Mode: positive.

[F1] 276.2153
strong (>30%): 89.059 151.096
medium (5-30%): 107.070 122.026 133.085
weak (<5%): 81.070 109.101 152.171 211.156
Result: Ion formula probably C14H30NO4+. tR 8.1 min.
Annotated peaks: 151.096: C6H15O4+; 109.101: C8H13+; 107.070: C4H11O3+

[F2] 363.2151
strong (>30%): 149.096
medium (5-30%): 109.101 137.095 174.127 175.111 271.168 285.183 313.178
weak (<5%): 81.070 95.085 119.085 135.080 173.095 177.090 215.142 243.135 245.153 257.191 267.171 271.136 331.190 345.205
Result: Likely formula C21H30O5 ([M+H]+, ion C21H31O5+). tR 8.7 min.
Annotated peaks: 345.205: C21H29O4+ loss of H2O; 313.178: C20H25O3+ loss of CH6O2; 285.183: C19H25O2+ loss of C2H6O3; 271.168: C18H23O2+ loss of C3H8O3; 175.111: C12H15O+; 149.096: C10H13O+; 137.095: C9H13O+; 109.101: C8H13+; 95.085: C7H11+

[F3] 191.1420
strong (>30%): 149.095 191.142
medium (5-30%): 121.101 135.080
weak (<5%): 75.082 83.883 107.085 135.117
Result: The ion is C13H19O+. Possibly formed in the source. tR 10.1 min.
Annotated peaks: 191.142: C13H19O+ (precursor); 149.095: C10H13O+ loss of C3H6; 135.117: C10H15+ loss of C3H4O; 135.080: C9H11O+ loss of C4H8; 121.101: C9H13+ loss of C4H6O; 107.085: C8H11+ loss of C5H8O

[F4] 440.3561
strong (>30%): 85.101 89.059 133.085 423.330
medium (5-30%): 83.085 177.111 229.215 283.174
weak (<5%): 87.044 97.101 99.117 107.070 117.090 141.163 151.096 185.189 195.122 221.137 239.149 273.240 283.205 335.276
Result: Likely formula C22H46O7 ([M+NH4]+, ion C22H50NO7+). tR 10.1 min.
Possible structures for C22H46O7 [M+NH4]+ (probability): 0.45 CCCCCCCCCCOCCOCCOCCOCCOCCOCCO; 0.06 CC(C)CCCCCCCOCCOCCOCCOCCOCCOCCO; 0.49 other
Annotated peaks: 423.330: C22H47O7+ loss of NH3; 283.174: C12H27O7+; 229.215: C14H29O2+; 177.111: C8H17O4+; 133.085: C6H13O3+; 99.117: C7H15+; 89.059: C4H9O2+; 85.101: C6H13+; 83.085: C6H11+

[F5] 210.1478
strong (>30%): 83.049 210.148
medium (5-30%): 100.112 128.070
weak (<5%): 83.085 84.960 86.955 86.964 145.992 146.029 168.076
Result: The ion is C12H20NO2+. tR 8.3 min.
Annotated peaks: 210.148: C12H20NO2+ (precursor); 128.070: C6H10NO2+ loss of C6H10; 100.112: C6H14N+; 83.049: C5H7O+

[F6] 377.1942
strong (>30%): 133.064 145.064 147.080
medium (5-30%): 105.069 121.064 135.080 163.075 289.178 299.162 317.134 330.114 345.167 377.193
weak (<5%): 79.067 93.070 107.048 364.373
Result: Likely formula C21H28O6 ([M+H]+, ion C21H29O6+). tR 8.5 min.
Annotated peaks: 377.193: C21H29O6+ (precursor); 299.162: C19H23O3+ loss of C2H6O3; 289.178: C18H25O3+ loss of C3H4O3; 163.075: C10H11O2+; 147.080: C10H11O+; 145.064: C10H9O+; 135.080: C9H11O+; 133.064: C9H9O+; 121.064: C8H9O+; 107.048: C7H7O+; 105.069: C8H9+; 93.070: C7H9+

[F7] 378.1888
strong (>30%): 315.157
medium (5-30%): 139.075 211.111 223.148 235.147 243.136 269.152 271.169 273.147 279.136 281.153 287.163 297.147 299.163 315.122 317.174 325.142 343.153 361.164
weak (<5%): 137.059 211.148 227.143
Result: Likely formula C20H24O6 ([M+NH4]+, ion C20H28NO6+). tR 7.0 min.
Possible structures for C20H24O6 [M+NH4]+ (probability): 0.15 CC1C(=O)C23CC1CCC2C12COC(=O)C1C(C)(C)C(=O)CC2OC3=O; 0.85 other
Annotated peaks: 361.164: C20H25O6+ loss of NH3; 343.153: C20H23O5+ loss of H2O + NH3; 325.142: C20H21O4+ loss of 2 H2O + NH3; 317.174: C19H25O4+ loss of CH3NO2; 315.157: C19H23O4+ loss of CH5NO2; 315.122: C18H19O5+ loss of C2H9NO; 299.163: C19H23O3+ loss of CH5NO3; 297.147: C19H21O3+ loss of CH7NO3; 287.163: C18H23O3+ loss of C2H5NO3; 281.153: C19H21O2+ loss of CH7NO4; 279.136: C19H19O2+ loss of CH9NO4; 273.147: C17H21O3+; 271.169: C18H23O2+; 269.152: C18H21O2+; 243.136: C16H19O2+; 235.147: C18H19+; 227.143: C16H19O+; 223.148: C17H19+; 211.111: C15H15O+; 139.075: C8H11O2+; 137.059: C8H9O2+

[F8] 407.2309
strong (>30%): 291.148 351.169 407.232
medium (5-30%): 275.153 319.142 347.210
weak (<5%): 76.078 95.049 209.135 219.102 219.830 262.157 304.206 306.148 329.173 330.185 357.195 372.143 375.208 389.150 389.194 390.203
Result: Likely formula C25H30N2O3 ([M+H]+, ion C25H31N2O3+). tR 7.4 min.
Annotated peaks: 407.232: C25H31N2O3+ (precursor); 351.169: C21H23N2O3+ loss of C4H8; 347.210: C23H27N2O+ loss of C2H4O2; 319.142: C20H19N2O2+ loss of C5H12O; 291.148: C19H19N2O+; 275.153: C19H19N2+

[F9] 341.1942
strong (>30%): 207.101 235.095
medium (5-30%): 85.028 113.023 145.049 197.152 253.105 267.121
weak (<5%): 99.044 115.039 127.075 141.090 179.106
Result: Likely formula C18H28O6 ([M+H]+, ion C18H29O6+). tR 9.9 min.
Annotated peaks: 267.121: C14H19O5+ loss of C4H10O; 253.105: C13H17O5+ loss of C5H12O; 207.101: C12H15O3+; 197.152: C12H21O2+; 145.049: C6H9O4+; 113.023: C5H5O3+; 85.028: C4H5O2+

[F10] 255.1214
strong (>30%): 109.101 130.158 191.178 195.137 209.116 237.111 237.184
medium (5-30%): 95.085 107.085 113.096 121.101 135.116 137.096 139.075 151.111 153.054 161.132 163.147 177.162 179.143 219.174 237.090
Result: Likely formula C13H18O5 ([M+H]+, ion C13H19O5+). tR 9.2 min.
Annotated peaks: 237.111: C13H17O4+ loss of H2O; 209.116: C12H17O3+ loss of CH2O2; 153.054: C8H9O3+; 151.111: C10H15O+; 139.075: C8H11O2+; 137.096: C9H13O+; 135.116: C10H15+; 121.101: C9H13+; 113.096: C7H13O+; 109.101: C8H13+; 107.085: C8H11+; 95.085: C7H11+

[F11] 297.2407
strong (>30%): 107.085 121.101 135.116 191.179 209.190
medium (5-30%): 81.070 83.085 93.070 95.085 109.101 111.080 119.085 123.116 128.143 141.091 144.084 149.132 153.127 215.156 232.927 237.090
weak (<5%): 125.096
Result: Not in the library, but it fragments like FA 14:1 methyl ester offset by +56.0262 = +C3H4O. So [M+H]+ of C18H32O3. Treat the relationship as a lead only. tR 9.6 min.
Annotated peaks: 209.190: C14H25O+ loss of C4H8O2; 191.179: C14H23+; 153.127: C10H17O+; 149.132: C11H17+; 135.116: C10H15+; 125.096: C8H13O+; 123.116: C9H15+; 121.101: C9H13+; 111.080: C7H11O+; 109.101: C8H13+; 107.085: C8H11+; 95.085: C7H11+; 93.070: C7H9+; 83.085: C6H11+; 81.070: C6H9+

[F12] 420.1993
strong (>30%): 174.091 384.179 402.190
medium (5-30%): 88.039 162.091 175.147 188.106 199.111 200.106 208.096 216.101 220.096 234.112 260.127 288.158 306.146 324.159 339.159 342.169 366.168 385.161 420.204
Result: The ion is C22H30NO7+. tR 7.0 min.
Annotated peaks: 420.204: C22H30NO7+ (precursor); 402.190: C22H28NO6+ loss of H2O; 384.179: C22H26NO5+ loss of 2 H2O; 366.168: C22H24NO4+ loss of 3 H2O; 342.169: C20H24NO4+ loss of C2H6O3; 339.159: C21H23O4+ loss of CH7NO3; 324.159: C20H22NO3+ loss of C2H8O4; 288.158: C17H22NO3+; 260.127: C15H18NO3+; 234.112: C13H16NO3+; 220.096: C12H14NO3+; 216.101: C13H14NO2+; 208.096: C11H14NO3+; 200.106: C13H14NO+; 199.111: C14H15O+; 188.106: C12H14NO+; 175.147: C13H19+; 174.091: C11H12NO+; 162.091: C10H12NO+; 88.039: C3H6NO2+

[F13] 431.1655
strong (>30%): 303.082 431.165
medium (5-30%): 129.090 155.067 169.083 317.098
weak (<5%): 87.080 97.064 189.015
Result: Likely formula C21H28O8 ([M+Na]+, ion C21H28NaO8+). tR 9.6 min.
Annotated peaks: 431.165: C21H28NaO8+ (precursor); 317.098: C15H18NaO6+; 303.082: C14H16NaO6+; 189.015: C8H6NaO4+; 169.083: C7H14NaO3+; 155.067: C6H12NaO3+; 129.090: C7H13O2+; 97.064: C6H9O+; 87.080: C5H11O+

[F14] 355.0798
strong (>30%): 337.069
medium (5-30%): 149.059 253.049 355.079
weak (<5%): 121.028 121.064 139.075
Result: Ion formula probably C19H15O7+. tR 7.0 min.
Annotated peaks: 355.079: C19H15O7+ (precursor); 337.069: C19H13O6+ loss of H2O; 253.049: C15H9O4+; 149.059: C9H9O2+

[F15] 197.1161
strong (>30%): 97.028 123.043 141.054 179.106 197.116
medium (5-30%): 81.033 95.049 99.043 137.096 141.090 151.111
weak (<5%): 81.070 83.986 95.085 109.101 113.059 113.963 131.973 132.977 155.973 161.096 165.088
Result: The ion is C11H17O3+. tR 9.9 min.
Annotated peaks: 197.116: C11H17O3+ (precursor); 179.106: C11H15O2+ loss of H2O; 151.111: C10H15O+ loss of CH2O2; 141.090: C8H13O2+ loss of C3H4O; 141.054: C7H9O3+ loss of C4H8; 137.096: C9H13O+ loss of C2H4O2; 123.043: C7H7O2+ loss of C4H10O; 99.043: C5H7O2+ loss of C6H10O; 97.028: C5H5O2+; 95.049: C6H7O+; 81.033: C5H5O+

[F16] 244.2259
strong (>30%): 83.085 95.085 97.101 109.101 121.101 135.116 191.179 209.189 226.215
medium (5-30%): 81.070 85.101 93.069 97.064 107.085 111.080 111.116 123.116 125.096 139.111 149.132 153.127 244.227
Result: The ion is C14H30NO2+. tR 8.3 min.
Possible structures for C14H29NO2 [M+H]+ (probability): 0.20 3-hydroxytetradecanamide, CCCCCCCCCCCC(O)CC(N)=O; 0.80 other
Annotated peaks: 244.227: C14H30NO2+ (precursor); 226.215: C14H28NO+ loss of H2O; 209.189: C14H25O+ loss of H2O + NH3; 191.179: C14H23+ loss of 2 H2O + NH3; 149.132: C11H17+ loss of C3H13NO2; 125.096: C8H13O+; 123.116: C9H15+; 121.101: C9H13+; 111.116: C8H15+; 111.080: C7H11O+; 109.101: C8H13+; 107.085: C8H11+; 97.101: C7H13+; 97.064: C6H9O+; 95.085: C7H11+; 93.069: C7H9+; 85.101: C6H13+; 83.085: C6H11+; 81.070: C6H9+

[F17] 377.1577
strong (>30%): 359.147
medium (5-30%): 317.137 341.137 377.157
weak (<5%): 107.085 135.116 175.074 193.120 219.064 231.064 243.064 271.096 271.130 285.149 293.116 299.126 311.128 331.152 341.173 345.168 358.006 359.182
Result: Likely formula C20H24O7 ([M+H]+, ion C20H25O7+). tR 7.0 min.
Annotated peaks: 377.157: C20H25O7+ (precursor); 359.147: C20H23O6+ loss of H2O; 341.137: C20H21O5+ loss of 2 H2O; 317.137: C18H21O5+ loss of C2H4O2

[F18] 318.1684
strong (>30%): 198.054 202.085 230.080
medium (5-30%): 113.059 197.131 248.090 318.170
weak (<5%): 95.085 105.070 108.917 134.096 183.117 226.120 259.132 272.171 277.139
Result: The ion is C18H24NO4+. tR 9.4 min.
Annotated peaks: 318.170: C18H24NO4+ (precursor); 230.080: C13H12NO3+ loss of C5H12O; 202.085: C12H12NO2+; 197.131: C15H17+; 183.117: C14H15+; 113.059: C6H9O2+; 95.085: C7H11+

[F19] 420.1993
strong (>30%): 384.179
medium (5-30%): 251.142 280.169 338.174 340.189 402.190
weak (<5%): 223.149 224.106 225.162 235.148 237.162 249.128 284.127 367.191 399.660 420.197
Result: Likely formula C22H29NO7 ([M+H]+, ion C22H30NO7+). tR 8.3 min.
Annotated peaks: 420.197: C22H30NO7+ (precursor); 402.190: C22H28NO6+ loss of H2O; 384.179: C22H26NO5+ loss of 2 H2O; 340.189: C21H26NO3+ loss of CH4O4; 338.174: C21H24NO3+ loss of CH6O4; 280.169: C19H22NO+; 251.142: C18H19O+

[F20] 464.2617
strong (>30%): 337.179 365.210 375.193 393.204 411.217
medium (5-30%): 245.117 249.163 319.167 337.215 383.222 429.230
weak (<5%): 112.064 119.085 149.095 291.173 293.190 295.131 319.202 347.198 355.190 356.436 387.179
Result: Likely formula C25H34O7 ([M+NH4]+, ion C25H38NO7+). tR 7.4 min.
Annotated peaks: 393.204: C25H29O4+ loss of H9NO3; 387.179: C22H27O6+ loss of C3H11NO; 375.193: C25H27O3+ loss of H11NO4; 365.210: C24H29O3+ loss of CH9NO4; 355.190: C22H27O4+; 337.215: C23H29O2+; 337.179: C22H25O3+; 319.167: C22H23O2+; 249.163: C19H21+; 149.095: C10H13O+; 119.085: C9H11+

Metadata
Source given for the study: environmental samples
Mass spectrometer: Q Exactive
Study design: Non-targeted LC-MS/MS of dissolved organic matter extracted from Amazon rain-forest soil water. Samples appear to be taken at several sites, replicate plots and depths or times, alongside blanks and QC runs.
Setting: Amazon rain-forest soil
Extract: solid phase extraction (PPL), methanol
Method: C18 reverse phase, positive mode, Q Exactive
Material: soil dissolved organic matter
Title: Soil DOM
Accession: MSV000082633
